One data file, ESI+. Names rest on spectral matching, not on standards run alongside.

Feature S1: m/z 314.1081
[69.0345, 123](C4H5O+) [85.0292, 562](C4H5O2+) [89.0241, 990](C3H5O3+) [97.0291, 380](C5H5O2+) [99.0448, 133](C5H7O2+) [109.0289, 268](C6H5O2+) [127.0394, 871](C6H7O3+) [135.0291, 384](C4H7O5+) [145.0497, 999](C6H9O4+) [189.0395, 136](C7H9O6+)
[215.0551, 128](C9H11O6+) [243.0501, 99](C10H11O7+) [253.1019, 145] [261.0605, 313](C10H13O8+)
Likely formula C10H16O10 ([M+NH4]+, ion C10H20NO10+). (p = 0.97). Observed at 88 s.
Structure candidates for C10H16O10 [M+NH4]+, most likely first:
  10% O=CC(OC(=O)C(O)CC(=O)O)C(O)C(O)C(O)CO
  9% O=C(CC(O)C(=O)O)OCC1OC(O)C(O)C(O)C1O (in silico)
  7% O=C(O)CC(O)C(=O)OCC1OC(O)C(O)C(O)C1O
  74% other

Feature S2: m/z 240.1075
[69.0345, 189](C4H5O+) [73.0294, 107](C3H5O2+) [81.0344, 199](C5H5O+) [85.0292, 375](C4H5O2+) [86.0608, 303] [97.0292, 151](C5H5O2+) [99.0448, 171](C5H7O2+) [103.0397, 267](C4H7O3+) [109.0289, 468](C6H5O2+) [118.0325, 143]
[127.0395, 656](C6H7O3+) [145.0498, 219](C6H9O4+) [187.0604, 999](C8H11O5+) [205.0709, 330](C8H13O6+)
Ion formula C8H18NO7+; adduct and structure open. (p = 1.00). Observed at 90 s.

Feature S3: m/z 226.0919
[57.0346, 84](C3H5O+) [75.0450, 130](C3H7O2+) [89.0064, 251] [89.0241, 264](C3H5O3+) [93.0554, 71](C3H9O3+) [103.0396, 217](C4H7O3+) [105.0011, 93] [107.0167, 101] [135.0114, 108] [145.0497, 68](C6H9O4+)
[163.0479, 85] [173.0446, 90](C7H9O5+) [191.0553, 999](C7H11O6+) [192.0586, 92]
Likely formula C7H12O7 ([M+NH4]+, ion C7H16NO7+). (p = 0.97). Observed at 90 s.

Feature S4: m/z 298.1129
[69.0345, 124](C4H5O+) [85.0292, 701](C4H5O2+) [97.0291, 181](C5H5O2+) [99.0448, 124](C5H7O2+) [101.0240, 708](C4H5O3+) [103.0396, 195](C4H7O3+) [109.0289, 147](C6H5O2+) [119.0342, 305](C4H7O4+) [127.0394, 596](C6H7O3+) [129.0550, 148](C6H9O3+)
[145.0497, 999](C6H9O4+) [245.0653, 309] [247.0815, 164] [265.0918, 248]
Likely formula C10H16O9 ([M+NH4]+, ion C10H20NO9+). (p = 0.98). Observed at 91 s.

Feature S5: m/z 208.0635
[74.0246, 41](C2H4NO2+) [79.0221, 74](C2H7OS+) [83.0499, 28] [86.0608, 705](C4H8NO+) [87.0641, 28] [98.0608, 193](C5H8NO+) [102.0556, 28] [141.0662, 22] [144.0658, 999](C6H10NO3+) [145.0692, 68]
[148.0369, 26] [166.0538, 99](C5H12NO3S+) [185.9647, 39] [208.0628, 28](C7H14NO4S+ precursor)
Ion formula C7H14NO4S+; adduct and structure open. Class: Carboxylic acids and derivatives. (p = 1.00). Observed at 92 s.

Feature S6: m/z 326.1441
[85.0292, 108](C4H5O2+) [97.0292, 68](C5H5O2+) [99.0448, 35] [101.0240, 45](C4H5O3+) [109.0290, 63](C6H5O2+) [111.0446, 76](C6H7O2+) [127.0395, 141](C6H7O3+) [129.0551, 999](C6H9O3+) [130.0584, 67] [131.0344, 41](C5H7O4+)
[145.0498, 128](C6H9O4+) [149.0126, 37] [255.0115, 37] [273.0970, 53](C12H17O7+)
Likely formula C12H20O9 ([M+NH4]+, ion C12H24NO9+). (p = 0.96). Observed at 92 s.

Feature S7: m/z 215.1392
[70.0662, 378](C4H8N+) [72.0818, 237](C4H10N+) [86.0972, 999](C5H12N+) [102.0557, 203](C4H8NO2+) [105.0375, 80] [112.0762, 132](C6H10NO+) [116.0710, 165](C5H10NO2+) [146.0072, 91] [151.0729, 149] [152.0321, 144]
[153.0525, 123] [157.0111, 170] [198.1128, 132](C10H16NO3+) [215.1393, 235](C10H19N2O3+ precursor)
Likely formula C10H18N2O3 ([M+H]+, ion C10H19N2O3+). Class: Carboxylic acids and derivatives. (p = 0.93). Observed at 95 s.

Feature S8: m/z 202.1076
[84.0815, 101](C5H10N+) [86.0608, 710](C4H8NO+) [86.0972, 295](C5H12N+) [98.0608, 105](C5H8NO+) [111.0445, 108](C6H7O2+) [116.0710, 106](C5H10NO2+) [128.0711, 443](C6H10NO2+) [129.0551, 241](C6H9O3+) [139.0369, 415] [144.0657, 340](C6H10NO3+)
[158.1176, 136](C8H16NO2+) [184.0972, 116](C9H14NO3+) [186.0764, 629](C8H12NO4+) [202.1076, 999](C9H16NO4+ precursor)
Ion formula C9H16NO4+; adduct and structure open. (p = 0.99). Observed at 98 s.

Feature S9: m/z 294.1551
[73.0658, 157](C4H9O+) [81.0344, 147](C5H5O+) [97.0292, 507](C5H5O2+) [99.0448, 184](C5H7O2+) [105.0376, 481] [117.0550, 677](C5H9O3+) [129.0552, 999](C6H9O3+) [145.0499, 204](C6H9O4+) [157.0112, 154] [164.0931, 964](C6H14NO4+)
[176.9699, 185] [202.1078, 343](C9H16NO4+) [202.9858, 157] [276.1447, 157](C12H22NO6+)
Ion formula probably C12H24NO7+. (p = 0.76). Observed at 99 s.

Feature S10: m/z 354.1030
[117.0550, 999](C5H9O3+) [145.0497, 462](C6H9O4+) [150.9512, 399] [185.0446, 616](C8H9O5+) [191.0553, 902](C7H11O6+) [192.9648, 775] [203.0553, 632](C8H11O6+) [224.9879, 434](C5H5O10+) [230.9801, 486] [233.0154, 398](C4H9O11+)
[273.0606, 671](C11H13O8+) [277.0051, 467] [301.0566, 505](C12H13O9+) [319.0654, 467]
Ion formula C12H20NO11+; adduct and structure open. (p = 0.92). Observed at 104 s.

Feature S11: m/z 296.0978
[105.0375, 705] [117.0550, 643](C5H9O3+) [129.0551, 375](C6H9O3+) [145.0498, 999](C6H9O4+) [164.0931, 244](C6H14NO4+) [191.0551, 257](C7H11O6+) [192.9625, 440] [193.9703, 729](C4H2O9+•) [215.0553, 403](C9H11O6+) [237.9597, 843]
[252.9654, 267] [261.0603, 438](C10H13O8+) [261.0965, 282] [263.1124, 460]
Ion formula C10H18NO9+; adduct and structure open. (p = 0.95). Observed at 105 s.

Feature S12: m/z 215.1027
[70.0661, 182](C4H8N+) [72.0818, 23] [86.0972, 62](C5H12N+) [100.0400, 83](C4H6NO2+) [100.0763, 71](C5H10NO+) [103.0396, 22] [105.0375, 558] [115.0392, 21] [116.0710, 999](C5H10NO2+) [117.0744, 56]
[153.0523, 50] [173.0923, 115](C7H13N2O3+) [197.0922, 26] [198.0758, 22]
Likely formula C9H14N2O4 ([M+H]+, ion C9H15N2O4+). Class: Carboxylic acids and derivatives. (p = 0.99). Observed at 110 s.
Structure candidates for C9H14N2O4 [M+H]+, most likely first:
  50% 1-(2-acetamidoacetyl)pyrrolidine-2-carboxylic acid, CC(=O)NCC(=O)N1CCCC1C(=O)O
  50% other

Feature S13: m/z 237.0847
[61.0118, 46] [85.0656, 116](C5H9O+) [86.0607, 32](C4H8NO+) [103.0396, 35](C4H7O3+) [105.0375, 238] [111.0446, 45](C6H7O2+) [129.0551, 388](C6H9O3+) [140.0321, 527](C4H7NNaO3+) [159.0763, 42](C6H11N2O3+) [176.9699, 117]
[178.9658, 129] [203.0558, 48] [203.0917, 215] [237.0845, 999](C9H14N2NaO4+ precursor)
Likely formula C9H14N2O4 ([M+Na]+, ion C9H14N2NaO4+). Class: Carboxylic acids and derivatives. Another ion of the same compound would help confirm this. (p = 0.92). Observed at 113 s.

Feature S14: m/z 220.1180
[69.0345, 55] [72.0453, 58](C3H6NO+) [81.0343, 61] [85.0655, 49](C5H9O+) [90.0557, 999](C3H8NO2+) [99.0447, 72] [103.0759, 93](C5H11O2+ (piece *C(O)C(C)(C)CO)) [116.0345, 162](C4H6NO3+ (piece *C(=O)NCCC(=O)O)) [124.0760, 59](C7H10NO+) [142.0864, 52](C7H12NO2+)
[159.0067, 51] [184.0970, 265](C9H14NO3+) [202.1075, 385](C9H16NO4+) [220.1179, 391](C9H18NO5+ precursor)
[M+H]+, C9H17NO5, CC(C)(CO)C(O)C(=O)NCCC(=O)O, pantothenic acid [level 2]. (Organic oxygen compounds > Organooxygen compounds). Observed at 114 s.

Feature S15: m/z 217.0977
[72.0818, 41] [73.0658, 96](C4H9O+) [99.0448, 77](C5H7O2+) [101.0240, 36] [101.0604, 79](C5H9O2+) [116.0710, 49] [117.0550, 37] [130.0656, 38] [146.0603, 126](C9H8NO+) [157.0762, 35]
[158.0603, 999](C10H8NO+) [159.0067, 80] [159.0638, 133] [175.0869, 89](C10H11N2O+)
Ion formula C12H13N2O2+; adduct and structure open. (p = 1.00). Observed at 122 s.
Structure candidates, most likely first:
  17% Bacilsubteramide A, CC(=O)NCCC1(O)C(=O)Nc2ccccc21 as [M+H-H2O]+
  3% CC(=O)NCC=C1C(=O)Nc2ccccc21 as [M+H]+ (in silico)
  80% other

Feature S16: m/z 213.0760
[73.0658, 74](C4H9O+) [85.0656, 69](C5H9O+) [87.0449, 74](C4H7O2+) [101.0604, 141](C5H9O2+) [109.0653, 136](C7H9O+) [111.0082, 535](C5H3O3+) [111.0445, 332](C6H7O2+) [127.0394, 68](C6H7O3+) [153.0548, 999](C8H9O3+) [154.0582, 96]
[177.0549, 699](C10H9O3+) [178.0583, 81] [195.0653, 339](C10H11O4+) [213.0749, 73](C10H13O5+ precursor)
Likely formula C10H12O5 ([M+H]+, ion C10H13O5+). (p = 0.95). Observed at 123 s.
Structure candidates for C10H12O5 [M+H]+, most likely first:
  11% CC(=O)CC(O)Cc1cc(O)cc(=O)o1 (in silico)
  89% other

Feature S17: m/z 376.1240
[100.1128, 320] [103.0397, 159](C4H7O3+) [107.0498, 838](C7H7O+) [117.0551, 125](C5H9O3+) [123.0446, 255](C7H7O2+) [135.0445, 281](C8H7O2+) [151.0392, 999](C8H7O3+) [161.0236, 391](C9H5O3+) [179.0342, 597](C9H7O4+) [181.0862, 110](C10H13O3+)
[195.9489, 150](C3O10+•) [197.0811, 544](C10H13O4+) [253.0711, 125](C12H13O6+) [359.0944, 229]
Formula only (level 4): ion C15H22NO10+; adduct uncertain. Observed at 127 s.

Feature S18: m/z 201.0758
[73.0294, 113](C3H5O2+) [73.0657, 890](C4H9O+) [74.0690, 38] [85.0655, 48](C5H9O+) [101.0240, 999](C4H5O3+) [101.0603, 733](C5H9O2+) [102.0272, 47] [102.0635, 43] [113.0600, 66](C6H9O2+) [119.0528, 24]
[130.0501, 29] [137.0575, 52] [155.0702, 27] [201.0757, 133](C9H13O5+ precursor)
Ion formula C9H13O5+; adduct and structure open. Possibly formed in the source. (p = 0.91). Observed at 136 s.

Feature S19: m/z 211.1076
[69.0344, 131](C4H5O+) [70.0662, 148](C4H8N+) [85.0292, 261](C4H5O2+) [86.0972, 165](C5H12N+) [111.0081, 201](C5H3O3+) [113.0350, 294](C4H5N2O2+) [127.0394, 999](C6H7O3+) [141.1025, 740](C7H13N2O+) [153.0183, 364] [169.0497, 290]
[169.0973, 411](C8H13N2O2+) [171.1129, 800] [195.0646, 143] [211.1085, 528](C10H15N2O3+ precursor)
Ion formula C10H15N2O3+; adduct and structure open. Another ion of the same compound would help confirm this. (p = 0.97). Observed at 137 s.

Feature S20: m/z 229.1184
[70.0661, 41](C4H8N+) [73.0658, 41](C4H9O+) [85.0404, 46](C3H5N2O+) [86.0608, 121](C4H8NO+) [86.0972, 176](C5H12N+) [113.0349, 162](C4H5N2O2+) [113.0714, 44](C5H9N2O+) [141.1025, 444](C7H13N2O+) [169.0973, 559](C8H13N2O2+) [170.1011, 48]
[181.1337, 85] [211.1079, 999](C10H15N2O3+) [212.1113, 121] [227.1390, 213]
Ion formula C10H17N2O4+; adduct and structure open. Class: Carboxylic acids and derivatives. (p = 0.99). Observed at 139 s.

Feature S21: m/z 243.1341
[84.0451, 91](C4H6NO+) [86.0972, 999](C5H12N+) [98.0607, 112](C5H8NO+) [101.0240, 133](C4H5O3+) [111.0445, 137](C6H7O2+) [117.0550, 636](C5H9O3+) [126.0553, 109](C6H8NO2+) [129.0550, 179](C6H9O3+) [129.0662, 143](C5H9N2O2+) [164.0832, 127](C10H12O2+•)
[185.0446, 78] [197.1286, 478](C10H17N2O2+) [199.0603, 148] [225.1233, 95](C11H17N2O3+)
Likely formula C11H18N2O4 ([M+H]+, ion C11H19N2O4+). (p = 0.95). Observed at 140 s.
Structure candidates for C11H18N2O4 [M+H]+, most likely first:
  7% 3-(5-butan-2-yl-3,6-dioxopiperazin-2-yl)propanoic acid, CCC(C)C1NC(=O)C(CCC(=O)O)NC1=O
  4% CC(C)CC1NC(=O)C(CCC(=O)O)NC1=O
  89% other

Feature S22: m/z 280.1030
[57.0346, 44](C3H5O+) [101.0605, 28] [111.0445, 51](C6H7O2+) [117.0551, 999](C5H9O3+) [118.0584, 57] [129.0551, 182](C6H9O3+) [145.0498, 27] [180.9844, 29] [185.0446, 51](C8H9O5+) [199.0604, 87](C9H11O5+)
[221.0448, 29] [227.0551, 28] [245.0639, 121] [245.1004, 75]
Likely formula C10H14O8 ([M+NH4]+, ion C10H18NO8+). (p = 0.94). Observed at 140 s.

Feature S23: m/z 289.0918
[73.0658, 212](C4H9O+) [87.0449, 231](C4H7O2+) [101.0605, 369](C5H9O2+) [103.0397, 172](C4H7O3+) [115.0394, 282](C5H7O3+) [117.0550, 128](C5H9O3+) [129.0552, 134](C6H9O3+) [151.0392, 193](C8H7O3+) [164.0832, 153](C10H12O2+•) [169.0498, 265](C8H9O4+)
[179.0342, 999](C9H7O4+) [202.1077, 209] [253.0705, 204](C12H13O6+) [287.1102, 175]
Level 4: C12H17O8+. Observed at 141 s.

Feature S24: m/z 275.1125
[73.0658, 125](C4H9O+) [101.0240, 220](C4H5O3+) [101.0604, 146](C5H9O2+) [111.0445, 59](C6H7O2+) [120.0812, 178] [129.0551, 117](C6H9O3+) [141.0913, 119](C8H13O2+) [155.0704, 999](C8H11O3+) [156.0738, 93] [175.0602, 54](C7H11O5+)
[183.0655, 256](C9H11O4+) [197.1288, 64] [231.1127, 142] [257.1019, 109](C12H17O6+)
Formula C12H18O7 ([M+H]+), rings plus double bonds: 4. No structure assigned. Observed at 145 s.

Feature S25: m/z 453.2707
[86.0608, 69](C4H8NO+) [86.0972, 79](C5H12N+) [153.1385, 31] [181.1338, 119](C10H17N2O+) [199.1445, 30] [209.1286, 32] [227.1390, 999](C11H19N2O3+) [228.1423, 124] [253.0188, 26]
Ion formula C22H37N4O6+; adduct and structure open. Class: Carboxylic acids and derivatives. (p = 1.00). Observed at 146 s.

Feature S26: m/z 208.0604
[68.0505, 23] [79.0222, 47] [86.0972, 64] [107.0497, 230](C7H7O+) [120.0812, 28] [121.0847, 25] [135.0222, 24] [153.1387, 42] [156.0273, 22] [162.0550, 999](C9H8NO2+)
[163.0585, 102] [181.1337, 54] [208.0606, 310](C10H10NO4+ precursor)
Likely formula C10H9NO4 ([M+H]+, ion C10H10NO4+). (p = 0.92). Observed at 148 s.
Structure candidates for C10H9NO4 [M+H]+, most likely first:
  13% O=C1NC(C(=O)O)Cc2ccc(O)cc21
  4% JS-1, O=C(O)C1Cc2cc(O)c(O)cc2C=N1
  83% other

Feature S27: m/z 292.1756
[73.0658, 188](C4H9O+) [90.0558, 433](C3H8NO2+) [101.0603, 146](C5H9O2+) [111.0445, 319](C6H7O2+) [117.0550, 228](C5H9O3+) [127.0758, 999](C7H11O2+) [129.0551, 643](C6H9O3+) [143.0707, 288](C7H11O3+) [150.9512, 177] [184.0972, 155]
[202.1077, 327](C9H16NO4+) [220.1179, 298](C9H18NO5+) [228.9989, 210] [275.0041, 315]
Formula only (level 4): C13H25NO6, [M+H]+. Observed at 152 s.

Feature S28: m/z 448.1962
[140.0347, 261](C6H6NO3+) [170.0449, 405](C7H8NO4+) [227.1066, 567](C15H15O2+) [229.1224, 208](C15H17O2+) [255.1015, 999](C16H15O3+) [261.1486, 549](C16H21O3+) [332.1280, 259](C21H18NO3+) [342.1339, 204](C19H20NO5+) [350.1387, 373](C21H20NO4+) [352.1545, 316](C21H22NO4+)
[362.1383, 301](C19H22O7+•) [370.1657, 293](C21H24NO5+) [380.1491, 619](C22H22NO5+) [398.1599, 394](C22H24NO6+)
Likely formula C23H29NO8 ([M+H]+, ion C23H30NO8+). (p = 0.98). Observed at 155 s.

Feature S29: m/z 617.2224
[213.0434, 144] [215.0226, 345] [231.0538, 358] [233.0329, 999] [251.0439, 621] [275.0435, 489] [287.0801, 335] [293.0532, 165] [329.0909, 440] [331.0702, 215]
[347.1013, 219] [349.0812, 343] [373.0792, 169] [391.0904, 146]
Unassigned. Observed at 156 s.

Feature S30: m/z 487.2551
[68.0505, 33] [86.0609, 136](C4H8NO+) [86.0972, 32] [120.0813, 180](C8H10N+) [215.1184, 148](C13H15N2O+) [227.0527, 79] [227.1389, 590](C11H19N2O3+) [228.1425, 55] [233.1284, 82](C13H17N2O2+) [243.1125, 34]
[261.1234, 999](C14H17N2O3+) [262.1266, 145] [289.0598, 43] [369.1286, 32]
Likely formula C25H34N4O6 ([M+H]+, ion C25H35N4O6+). Class: Carboxylic acids and derivatives. (p = 0.92). Observed at 159 s.
Structure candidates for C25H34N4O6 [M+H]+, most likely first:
  49% Cereusitin A, CC(C)CC1NC(=O)C2CC(O)CN2C(=O)C(Cc2ccccc2)NC(=O)C2CC(O)CN2C1=O
  51% other

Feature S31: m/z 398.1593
[70.0662, 374](C4H8N+) [73.0659, 293](C4H9O+) [79.0222, 134] [86.0971, 128](C5H12N+) [101.0605, 295](C5H9O2+) [107.0499, 267](C7H7O+) [117.0550, 999](C5H9O3+) [143.0704, 133](C7H11O3+) [145.0501, 160](C6H9O4+) [253.0915, 188]
[255.1019, 182](C16H15O3+) [261.0279, 141](C12H7NO6+•) [267.0127, 180] [297.0809, 302](C20H11NO2+•)
The ion is best explained as C22H24NO6+. Observed at 161 s.

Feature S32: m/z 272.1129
[73.0658, 924](C4H9O+) [99.0447, 558](C5H7O2+) [101.0240, 462](C4H5O3+) [101.0604, 461](C5H9O2+) [111.0445, 619](C6H7O2+) [117.0550, 629](C5H9O3+) [120.0448, 475](C7H6NO+) [150.0550, 397](C8H8NO2+) [171.0654, 752](C8H11O4+) [183.0269, 379]
[208.0946, 548] [218.0814, 999](C12H12NO3+) [236.0919, 384](C12H14NO4+) [272.1133, 833](C12H18NO6+ precursor)
Ion formula C12H18NO6+; adduct and structure open. (p = 1.00). Observed at 161 s.

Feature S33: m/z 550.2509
[60.0455, 113](C2H6NO+) [136.0761, 999](C8H10NO+) [137.0797, 80] [177.1028, 39] [197.1287, 63](C10H17N2O2+) [205.0978, 105](C11H13N2O2+) [223.1079, 316](C11H15N2O3+) [224.1118, 42] [225.1236, 74](C11H17N2O3+) [239.1025, 74]
[251.1021, 53] [261.1247, 64](C14H17N2O3+) [312.1549, 69] [429.2120, 65]
Likely formula C25H35N5O9 ([M+H]+, ion C25H36N5O9+). Class: Polypeptides. (p = 0.96). Observed at 161 s.
Structure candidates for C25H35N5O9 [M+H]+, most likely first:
  12% CC(C)CC(NC(=O)C1CCC(=O)N1)C(=O)NC(CO)C(=O)NC(Cc1ccc(O)cc1)C(=O)NCC(=O)O (in silico)
  4% CCC(C)C(NC(=O)C1CCC(=O)N1)C(=O)NC(CO)C(=O)NC(Cc1ccc(O)cc1)C(=O)NCC(=O)O (in silico)
  84% other

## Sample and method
Organism: Fusarium fujikuroi
Mass spectrometer: Q Exactive
Medium: low-nitrogen ICI medium (6 mM NH4NO3)
Treatment: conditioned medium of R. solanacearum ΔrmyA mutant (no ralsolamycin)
Material: culture extract
Data set: Fusarium
Keywords: Co-Culture 10% ICI 100% ICI
